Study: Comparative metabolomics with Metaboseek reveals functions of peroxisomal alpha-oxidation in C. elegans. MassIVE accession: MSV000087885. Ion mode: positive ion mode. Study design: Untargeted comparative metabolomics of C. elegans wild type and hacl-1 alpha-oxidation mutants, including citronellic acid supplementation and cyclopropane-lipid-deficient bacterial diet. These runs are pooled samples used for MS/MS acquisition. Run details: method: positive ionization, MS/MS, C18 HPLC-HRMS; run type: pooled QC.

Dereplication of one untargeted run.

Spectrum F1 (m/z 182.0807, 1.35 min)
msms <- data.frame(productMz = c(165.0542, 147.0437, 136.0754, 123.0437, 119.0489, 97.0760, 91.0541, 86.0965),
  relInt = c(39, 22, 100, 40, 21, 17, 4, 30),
  label = c("C9H9O3+ (loss of NH3)", "C9H7O2+ (loss of H2O + NH3)", "C8H10NO+ (loss of CH2O2)", "C7H7O2+ (loss of C2H5NO)", "C8H7O+ (loss of CH5NO2)", NA, "C7H7+ (loss of C2H5NO3)", NA))
Assignment: Level 2: Tyrosine | C9H11NO3 | [M+H]+ | NC(Cc1ccc(O)cc1)C(=O)O A positional isomer or stereoisomer could give the same spectrum. Compound class: Carboxylic acids and derivatives.

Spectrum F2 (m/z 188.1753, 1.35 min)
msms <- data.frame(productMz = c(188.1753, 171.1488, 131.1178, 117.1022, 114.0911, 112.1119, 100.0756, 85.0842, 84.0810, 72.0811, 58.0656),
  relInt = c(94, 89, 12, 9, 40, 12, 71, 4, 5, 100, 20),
  label = c("C9H22N3O+ precursor", "C9H19N2O+ (loss of NH3)", "C6H15N2O+ from *NCCCCNC(C)=O", "C5H13N2O+ (loss of C4H9N)", "C6H12NO+ from *CCCCNC(C)=O", "C7H14N+ (loss of C2H8N2O)", "C5H10NO+ from *CCCNC(C)=O", NA, "C5H10N+ (loss of C4H12N2O)", "C4H10N+ (loss of C5H12N2O)", "C3H8N+ (loss of C6H14N2O)"))
Assignment: [M+H]+ of C9H21N3O: N8-Acetylspermidine, CC(=O)NCCCCNCCCN. Likely class: Carboximidic acids and derivatives.
Chance of each structure for C9H21N3O [M+H]+: N8-Acetylspermidine, CC(=O)NCCCCNCCCN 95%; other 5%

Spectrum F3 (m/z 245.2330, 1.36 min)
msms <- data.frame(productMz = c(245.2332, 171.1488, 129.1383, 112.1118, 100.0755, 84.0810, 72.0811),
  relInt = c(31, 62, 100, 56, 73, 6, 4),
  label = c("C12H29N4O+ precursor", "C9H19N2O+ from *CCCCNCCCN=C(C)O", "C7H17N2+ from *CCCCNCCCN", "C7H14N+ (loss of C5H15N3O)", "C5H10NO+ from *CCCN=C(C)O", "C5H10N+ (loss of C7H19N3O)", "C4H10N+ (loss of C8H19N3O)"))
Assignment: [M+H]+ of N1-acetylspermine (C12H28N4O); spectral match. CC(O)=NCCCNCCCCNCCCN. Compound class: Carboxylic acids and derivatives.

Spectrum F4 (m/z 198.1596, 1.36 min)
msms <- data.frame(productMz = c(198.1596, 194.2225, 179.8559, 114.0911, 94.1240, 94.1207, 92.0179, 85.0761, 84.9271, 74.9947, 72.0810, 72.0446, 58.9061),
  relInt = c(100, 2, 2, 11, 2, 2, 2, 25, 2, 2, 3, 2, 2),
  label = c("C10H20N3O+ precursor", NA, NA, "C6H12NO+ (loss of C4H8N2)", NA, NA, NA, "C4H9N2+ (loss of C6H11NO)", NA, NA, "C4H10N+ (loss of C6H10N2O)", "C3H6NO+ (loss of C7H14N2)", NA))
Assignment: Ion formula C10H20N3O+; adduct and structure open.

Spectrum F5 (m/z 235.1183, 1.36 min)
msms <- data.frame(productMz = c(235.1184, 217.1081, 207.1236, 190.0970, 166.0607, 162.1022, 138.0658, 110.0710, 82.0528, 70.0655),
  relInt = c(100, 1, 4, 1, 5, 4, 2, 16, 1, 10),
  label = c("C11H15N4O2+ precursor", "C11H13N4O+ (loss of H2O)", "C10H15N4O+ (loss of CO)", "C10H12N3O+ (loss of CH3NO)", "C7H8N3O2+ (loss of C4H7N)", "C9H12N3+ (loss of C2H3NO2)", "C6H8N3O+ (loss of C5H7NO)", "C5H8N3+ (loss of C6H7NO2)", NA, "C4H8N+ (loss of C7H7N3O2)"))
Assignment: C11H14N4O2, seen as [M+H]+. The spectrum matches Cyclo(his-pro), C1(Cc2cnc[nH]2)NC(=O)C2CCCN2C1=O (MSI level 2). (Organic acids and derivatives > Carboxylic acids and derivatives)

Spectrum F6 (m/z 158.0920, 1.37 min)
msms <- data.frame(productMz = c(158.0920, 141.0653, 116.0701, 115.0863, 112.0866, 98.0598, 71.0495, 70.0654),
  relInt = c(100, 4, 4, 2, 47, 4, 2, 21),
  label = c("C6H12N3O2+ precursor", "C6H9N2O2+ (loss of NH3)", "C5H10NO2+ (loss of CH2N2)", "C5H11N2O+ (loss of HNCO)", "C5H10N3+ (loss of CH2O2)", "C5H8NO+ (loss of CH4N2O)", "C4H7O+ (loss of C2H5N3O)", "C4H8N+ (loss of C2H4N2O2)"))
Assignment: Ion C6H12N3O2+, likely [M+H]+ of C6H11N3O2; structure open.
Chance of each structure for C6H11N3O2 [M+H]+: 2-amino-5-(cyanoamino)pentanoic acid, N#CNCCCC(N)C(=O)O 30%; NC1=NCCCC(C(=O)O)N1 23%; 2-amino-2-(propyliminomethylimino)acetic acid, CCCN=CN=C(N)C(=O)O 4%; other 43%

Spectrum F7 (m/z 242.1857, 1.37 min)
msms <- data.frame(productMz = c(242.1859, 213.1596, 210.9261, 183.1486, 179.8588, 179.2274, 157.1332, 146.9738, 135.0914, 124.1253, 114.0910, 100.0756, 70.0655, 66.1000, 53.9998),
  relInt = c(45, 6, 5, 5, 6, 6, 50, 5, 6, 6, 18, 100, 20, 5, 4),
  label = c("C12H24N3O2+ precursor", "C11H21N2O2+ (loss of CH3N)", NA, "C10H19N2O+ (loss of C2H5NO)", NA, NA, "C8H17N2O+ (loss of C4H7NO)", NA, NA, NA, "C6H12NO+ (loss of C6H12N2O)", "C5H10NO+ (loss of C7H14N2O)", "C4H8N+ (loss of C8H16N2O2)", NA, NA))
Assignment: Ion formula C12H24N3O2+; adduct and structure open. Likely class: Carboxylic acids and derivatives.

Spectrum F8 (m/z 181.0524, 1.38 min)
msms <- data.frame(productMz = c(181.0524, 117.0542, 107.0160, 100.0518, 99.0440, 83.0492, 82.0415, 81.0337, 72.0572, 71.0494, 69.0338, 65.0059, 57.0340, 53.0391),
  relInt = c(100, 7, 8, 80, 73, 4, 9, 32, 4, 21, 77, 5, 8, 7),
  label = c("C6H13O4S+ precursor", "C5H9O3+ (loss of CH4OS)", "C3H7O2S+ (loss of C3H6O2)", NA, "C5H7O2+ (loss of CH6O2S)", "C5H7O+ (loss of CH6O3S)", NA, "C5H5O+ (loss of CH8O3S)", NA, "C4H7O+ (loss of C2H6O3S)", "C4H5O+ (loss of C2H8O3S)", "CH5OS+ (loss of C5H8O3)", "C3H5O+ (loss of C3H8O3S)", "C4H5+ (loss of C2H8O4S)"))
Assignment: Ion formula C6H13O4S+; adduct and structure open.
Chance of each structure for C6H14O5S [M+H-H2O]+: C[S+]([O-])CC(O)C(O)C(O)CO (in silico) 17%; other 83%

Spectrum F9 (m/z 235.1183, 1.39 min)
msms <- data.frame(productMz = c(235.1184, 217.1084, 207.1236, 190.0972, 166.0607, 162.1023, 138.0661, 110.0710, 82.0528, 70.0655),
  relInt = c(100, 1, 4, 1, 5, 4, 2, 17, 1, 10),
  label = c("C11H15N4O2+ precursor", "C11H13N4O+ (loss of H2O)", "C10H15N4O+ (loss of CO)", "C10H12N3O+ (loss of CH3NO)", "C7H8N3O2+ (loss of C4H7N)", "C9H12N3+ (loss of C2H3NO2)", "C6H8N3O+ (loss of C5H7NO)", "C5H8N3+ (loss of C6H7NO2)", NA, "C4H8N+ (loss of C7H7N3O2)"))
Assignment: Cyclo(his-pro), C11H14N4O2, [M+H]+, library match (level 2). SMILES O=C1NC(Cc2cnc[nH]2)C(=O)N2CCCC12

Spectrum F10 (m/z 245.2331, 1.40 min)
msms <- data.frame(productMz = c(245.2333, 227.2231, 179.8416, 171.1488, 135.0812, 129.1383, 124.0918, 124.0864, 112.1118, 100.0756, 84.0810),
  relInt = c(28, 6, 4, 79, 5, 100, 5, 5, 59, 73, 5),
  label = c("C12H29N4O+ precursor", "C12H27N4+ (loss of H2O)", NA, "C9H19N2O+ from *CCCCNCCCN=C(C)O", NA, "C7H17N2+ from *CCCCNCCCN", NA, NA, "C7H14N+ (loss of C5H15N3O)", "C5H10NO+ from *CCCN=C(C)O", "C5H10N+ (loss of C7H19N3O)"))
Assignment: Level 2: N1-acetylspermine | C12H28N4O | [M+H]+ | CC(O)=NCCCNCCCCNCCCN Isomers are not excluded.

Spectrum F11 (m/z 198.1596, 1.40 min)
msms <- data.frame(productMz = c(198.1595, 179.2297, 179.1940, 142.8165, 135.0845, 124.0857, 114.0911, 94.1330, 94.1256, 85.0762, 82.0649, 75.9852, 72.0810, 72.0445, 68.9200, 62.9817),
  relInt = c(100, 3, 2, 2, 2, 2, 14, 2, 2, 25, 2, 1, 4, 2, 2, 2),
  label = c("C10H20N3O+ precursor", NA, NA, NA, NA, NA, "C6H12NO+ (loss of C4H8N2)", NA, NA, "C4H9N2+ (loss of C6H11NO)", "C5H8N+ (loss of C5H12N2O)", NA, "C4H10N+ (loss of C6H10N2O)", "C3H6NO+ (loss of C7H14N2)", NA, NA))
Assignment: Ion formula C10H20N3O+; adduct and structure open.

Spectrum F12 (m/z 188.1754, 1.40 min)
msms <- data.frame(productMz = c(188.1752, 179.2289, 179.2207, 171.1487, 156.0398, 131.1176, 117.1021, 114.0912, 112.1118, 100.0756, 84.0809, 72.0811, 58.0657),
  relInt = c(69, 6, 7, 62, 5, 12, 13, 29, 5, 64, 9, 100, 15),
  label = c("C9H22N3O+ precursor", NA, NA, "C9H19N2O+ (loss of NH3)", NA, "C6H15N2O+ from *NCCCCNC(C)=O", "C5H13N2O+ (loss of C4H9N)", "C6H12NO+ from *CCCCNC(C)=O", "C7H14N+ (loss of C2H8N2O)", "C5H10NO+ from *CCCNC(C)=O", "C5H10N+ (loss of C4H12N2O)", "C4H10N+ (loss of C5H12N2O)", "C3H8N+ (loss of C6H14N2O)"))
Assignment: [M+H]+ of C9H21N3O: N8-Acetylspermidine, CC(=O)NCCCCNCCCN. Likely class: Carboximidic acids and derivatives.
Chance of each structure for C9H21N3O [M+H]+: N8-Acetylspermidine, CC(=O)NCCCCNCCCN 94%; other 6%

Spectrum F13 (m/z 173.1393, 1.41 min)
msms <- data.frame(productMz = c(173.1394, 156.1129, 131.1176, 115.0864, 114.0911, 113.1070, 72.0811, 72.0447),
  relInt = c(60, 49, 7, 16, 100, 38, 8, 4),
  label = c("C7H17N4O+ precursor", "C7H14N3O+ (loss of NH3)", "C6H15N2O+ (loss of CH2N2)", "C5H11N2O+ (loss of C2H6N2)", "C6H12NO+ from *CCCCNC(C)=O", "C6H13N2+ (loss of CH4N2O)", NA, NA))
Assignment: Acetylagmatine, C7H16N4O, [M+H]+, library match (level 2). SMILES CC(=O)NCCCCN=C(N)N

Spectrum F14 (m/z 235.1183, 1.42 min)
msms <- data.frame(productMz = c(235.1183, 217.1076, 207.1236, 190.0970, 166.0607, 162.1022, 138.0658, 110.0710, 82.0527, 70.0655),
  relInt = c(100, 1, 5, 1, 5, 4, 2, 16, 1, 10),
  label = c("C11H15N4O2+ precursor", "C11H13N4O+ (loss of H2O)", "C10H15N4O+ (loss of CO)", "C10H12N3O+ (loss of CH3NO)", "C7H8N3O2+ (loss of C4H7N)", "C9H12N3+ (loss of C2H3NO2)", "C6H8N3O+ (loss of C5H7NO)", "C5H8N3+ (loss of C6H7NO2)", NA, "C4H8N+ (loss of C7H7N3O2)"))
Assignment: Level 2: Cyclo(his-pro) | C11H14N4O2 | [M+H]+ | O=C1NC(Cc2cnc[nH]2)C(=O)N2CCCC12

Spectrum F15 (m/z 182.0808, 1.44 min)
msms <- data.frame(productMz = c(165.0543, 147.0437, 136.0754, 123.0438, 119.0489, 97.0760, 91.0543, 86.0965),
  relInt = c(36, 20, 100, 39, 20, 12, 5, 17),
  label = c("C9H9O3+ (loss of NH3)", "C9H7O2+ (loss of H2O + NH3)", "C8H10NO+ (loss of CH2O2)", "C7H7O2+ (loss of C2H5NO)", "C8H7O+ (loss of CH5NO2)", NA, "C7H7+ (loss of C2H5NO3)", NA))
Assignment: Level 2: Tyrosine | C9H11NO3 | [M+H]+ | NC(Cc1ccc(O)cc1)C(=O)O A positional isomer or stereoisomer could give the same spectrum. (Carboxylic acids and derivatives)

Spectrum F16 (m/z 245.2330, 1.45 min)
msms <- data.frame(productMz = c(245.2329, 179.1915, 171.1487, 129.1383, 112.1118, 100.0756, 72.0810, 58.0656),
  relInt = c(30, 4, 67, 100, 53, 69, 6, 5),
  label = c("C12H29N4O+ precursor", NA, "C9H19N2O+ from *CCCCNCCCN=C(C)O", "C7H17N2+ from *CCCCNCCCN", "C7H14N+ (loss of C5H15N3O)", "C5H10NO+ from *CCCN=C(C)O", "C4H10N+ (loss of C8H19N3O)", "C3H8N+ (loss of C9H21N3O)"))
Assignment: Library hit: N1-acetylspermine; C12H28N4O; [M+H]+; C(C)(O)=NCCCNCCCCNCCCN. A positional isomer or stereoisomer could give the same spectrum. Belongs to Organic acids and derivatives / Carboxylic acids and derivatives.

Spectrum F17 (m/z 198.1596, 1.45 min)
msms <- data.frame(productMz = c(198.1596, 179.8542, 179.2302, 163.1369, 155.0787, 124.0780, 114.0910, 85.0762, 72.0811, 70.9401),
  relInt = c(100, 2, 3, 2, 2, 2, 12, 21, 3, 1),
  label = c("C10H20N3O+ precursor", NA, NA, NA, NA, NA, "C6H12NO+ (loss of C4H8N2)", "C4H9N2+ (loss of C6H11NO)", "C4H10N+ (loss of C6H10N2O)", NA))
Assignment: Ion formula C10H20N3O+; adduct and structure open.

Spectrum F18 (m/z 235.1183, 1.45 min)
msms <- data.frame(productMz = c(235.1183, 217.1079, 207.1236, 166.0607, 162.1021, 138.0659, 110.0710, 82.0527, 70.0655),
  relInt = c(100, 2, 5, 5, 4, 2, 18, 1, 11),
  label = c("C11H15N4O2+ precursor", "C11H13N4O+ (loss of H2O)", "C10H15N4O+ (loss of CO)", "C7H8N3O2+ (loss of C4H7N)", "C9H12N3+ (loss of C2H3NO2)", "C6H8N3O+ (loss of C5H7NO)", "C5H8N3+ (loss of C6H7NO2)", NA, "C4H8N+ (loss of C7H7N3O2)"))
Assignment: [M+H]+, C11H14N4O2, O=C1NC(Cc2cnc[nH]2)C(=O)N2CCCC12, Cyclo(his-pro) [level 2] No standard was run, so an isomer is possible.

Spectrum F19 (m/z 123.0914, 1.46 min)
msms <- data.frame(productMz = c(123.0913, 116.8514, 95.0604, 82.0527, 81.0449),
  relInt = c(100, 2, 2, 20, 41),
  label = c("C7H11N2+ precursor", NA, "C5H7N2+ (loss of C2H4)", NA, "C4H5N2+ (loss of C3H6)"))
Assignment: Ion C7H11N2+, likely [M+H]+ of C7H10N2; structure open.

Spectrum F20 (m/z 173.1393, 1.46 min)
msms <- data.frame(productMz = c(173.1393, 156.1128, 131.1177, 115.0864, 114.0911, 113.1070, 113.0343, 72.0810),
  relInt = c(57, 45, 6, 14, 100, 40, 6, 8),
  label = c("C7H17N4O+ precursor", "C7H14N3O+ (loss of NH3)", "C6H15N2O+ (loss of CH2N2)", "C5H11N2O+ (loss of C2H6N2)", "C6H12NO+ (loss of CH5N3)", "C6H13N2+ (loss of CH4N2O)", NA, NA))
Assignment: Formula C7H16N4O, ion [M+H]+. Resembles Acetylagmatine (CC(=O)NCCCCN=C(N)N) but not peak for peak; possibly an isomer.

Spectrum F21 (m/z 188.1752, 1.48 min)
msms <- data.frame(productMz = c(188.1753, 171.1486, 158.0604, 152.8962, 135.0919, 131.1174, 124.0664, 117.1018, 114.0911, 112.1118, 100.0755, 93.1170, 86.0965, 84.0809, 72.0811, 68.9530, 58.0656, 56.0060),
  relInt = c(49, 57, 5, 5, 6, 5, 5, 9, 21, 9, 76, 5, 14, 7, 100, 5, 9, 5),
  label = c("C9H22N3O+ precursor", "C9H19N2O+ (loss of NH3)", NA, NA, NA, "C6H15N2O+ from *CNCCCNC(C)=O", NA, "C5H13N2O+ from *NCCCNC(C)=O", "C6H12NO+ (loss of C3H10N2)", "C7H14N+ (loss of C2H8N2O)", "C5H10NO+ from *CCCNC(C)=O", NA, "C5H12N+ (loss of C4H10N2O)", "C5H10N+ (loss of C4H12N2O)", "C4H10N+ from *CCCCN", NA, "C3H8N+ (loss of C6H14N2O)", NA))
Assignment: Neutral formula C9H21N3O ([M+H]+); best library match N1-Acetylspermidine, SMILES C(CN)CCNCCCNC(C)=O.

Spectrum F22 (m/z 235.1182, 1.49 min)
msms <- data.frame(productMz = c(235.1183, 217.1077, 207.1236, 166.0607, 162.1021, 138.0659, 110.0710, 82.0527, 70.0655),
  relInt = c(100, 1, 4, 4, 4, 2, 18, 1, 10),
  label = c("C11H15N4O2+ precursor", "C11H13N4O+ (loss of H2O)", "C10H15N4O+ (loss of CO)", "C7H8N3O2+ (loss of C4H7N)", "C9H12N3+ (loss of C2H3NO2)", "C6H8N3O+ (loss of C5H7NO)", "C5H8N3+ (loss of C6H7NO2)", NA, "C4H8N+ (loss of C7H7N3O2)"))
Assignment: Level 2: Cyclo(his-pro) | C11H14N4O2 | [M+H]+ | O=C1NC(Cc2cnc[nH]2)C(=O)N2CCCC12

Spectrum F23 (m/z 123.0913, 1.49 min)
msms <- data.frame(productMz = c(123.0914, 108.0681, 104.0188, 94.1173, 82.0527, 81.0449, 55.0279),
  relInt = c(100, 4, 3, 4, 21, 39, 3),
  label = c("C7H11N2+ precursor", "C6H8N2+•", NA, NA, NA, "C4H5N2+ (loss of C3H6)", NA))
Assignment: Ion C7H11N2+, likely [M+H]+ of C7H10N2; structure open.

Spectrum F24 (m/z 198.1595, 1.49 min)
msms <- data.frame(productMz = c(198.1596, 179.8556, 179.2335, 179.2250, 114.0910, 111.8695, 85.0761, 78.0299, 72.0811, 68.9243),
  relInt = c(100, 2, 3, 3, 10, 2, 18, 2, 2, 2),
  label = c("C10H20N3O+ precursor", NA, NA, NA, "C6H12NO+ (loss of C4H8N2)", NA, "C4H9N2+ (loss of C6H11NO)", NA, "C4H10N+ (loss of C6H10N2O)", NA))
Assignment: Ion formula C10H20N3O+; adduct and structure open.

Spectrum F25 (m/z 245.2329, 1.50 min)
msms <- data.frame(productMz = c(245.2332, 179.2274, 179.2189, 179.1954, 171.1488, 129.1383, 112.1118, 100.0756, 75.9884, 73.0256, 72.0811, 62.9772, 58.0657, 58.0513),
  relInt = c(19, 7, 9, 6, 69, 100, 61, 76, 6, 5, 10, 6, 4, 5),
  label = c("C12H29N4O+ precursor", NA, NA, NA, "C9H19N2O+ from *CCCCNCCCN=C(C)O", "C7H17N2+ from *CCCCNCCCN", "C7H14N+ (loss of C5H15N3O)", "C5H10NO+ from *CCCN=C(C)O", NA, NA, "C4H10N+ (loss of C8H19N3O)", NA, "C3H8N+ (loss of C9H21N3O)", NA))
Assignment: Putatively N1-acetylspermine (C12H28N4O, [M+H]+): C(CCCNCCCN=C(C)O)NCCCN No standard was run, so an isomer is possible.

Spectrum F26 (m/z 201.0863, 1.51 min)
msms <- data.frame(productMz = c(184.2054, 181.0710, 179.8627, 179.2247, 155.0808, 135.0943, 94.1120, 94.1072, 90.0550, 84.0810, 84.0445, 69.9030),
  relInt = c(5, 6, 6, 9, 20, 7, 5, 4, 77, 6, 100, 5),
  label = c(NA, NA, NA, NA, "C7H11N2O2+ (loss of CH2O2)", NA, NA, NA, "C3H8NO2+ (loss of C5H5NO2)", "C5H10N+ (loss of C3H3NO4)", "C4H6NO+ (loss of C4H7NO3)", NA))
Assignment: Ion formula C8H13N2O4+; adduct and structure open. Likely class: Carboxylic acids and derivatives.

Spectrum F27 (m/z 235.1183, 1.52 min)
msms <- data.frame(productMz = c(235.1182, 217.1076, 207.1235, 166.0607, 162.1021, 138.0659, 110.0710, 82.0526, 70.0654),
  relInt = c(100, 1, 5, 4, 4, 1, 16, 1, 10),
  label = c("C11H15N4O2+ precursor", "C11H13N4O+ (loss of H2O)", "C10H15N4O+ (loss of CO)", "C7H8N3O2+ (loss of C4H7N)", "C9H12N3+ (loss of C2H3NO2)", "C6H8N3O+ (loss of C5H7NO)", "C5H8N3+ (loss of C6H7NO2)", NA, "C4H8N+ (loss of C7H7N3O2)"))
Assignment: Neutral formula C11H14N4O2 ([M+H]+); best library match Cyclo(his-pro), SMILES O=C1NC(Cc2cnc[nH]2)C(=O)N2CCCC12. No standard was run, so an isomer is possible. Belongs to Organic acids and derivatives > Carboxylic acids and derivatives.

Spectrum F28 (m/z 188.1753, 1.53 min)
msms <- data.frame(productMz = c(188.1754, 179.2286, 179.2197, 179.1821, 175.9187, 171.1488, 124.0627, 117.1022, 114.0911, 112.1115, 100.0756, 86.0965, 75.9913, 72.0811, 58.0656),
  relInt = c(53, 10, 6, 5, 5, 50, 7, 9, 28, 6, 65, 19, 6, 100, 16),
  label = c("C9H22N3O+ precursor", NA, NA, NA, NA, "C9H19N2O+ (loss of NH3)", NA, "C5H13N2O+ from *NCCCNC(C)=O", "C6H12NO+ (loss of C3H10N2)", "C7H14N+ (loss of C2H8N2O)", "C5H10NO+ from *CCCNC(C)=O", "C5H12N+ (loss of C4H10N2O)", NA, "C4H10N+ from *CCCCN", "C3H8N+ (loss of C6H14N2O)"))
Assignment: [M+H]+ of N1-Acetylspermidine (C9H21N3O); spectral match. CC(=O)NCCCNCCCCN Stereochemistry is not determined.

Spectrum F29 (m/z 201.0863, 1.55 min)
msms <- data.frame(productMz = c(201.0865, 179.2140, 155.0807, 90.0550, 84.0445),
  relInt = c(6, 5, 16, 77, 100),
  label = c("C8H13N2O4+ precursor", NA, "C7H11N2O2+ (loss of CH2O2)", "C3H8NO2+ (loss of C5H5NO2)", "C4H6NO+ (loss of C4H7NO3)"))
Assignment: Ion formula C8H13N2O4+; adduct and structure open.
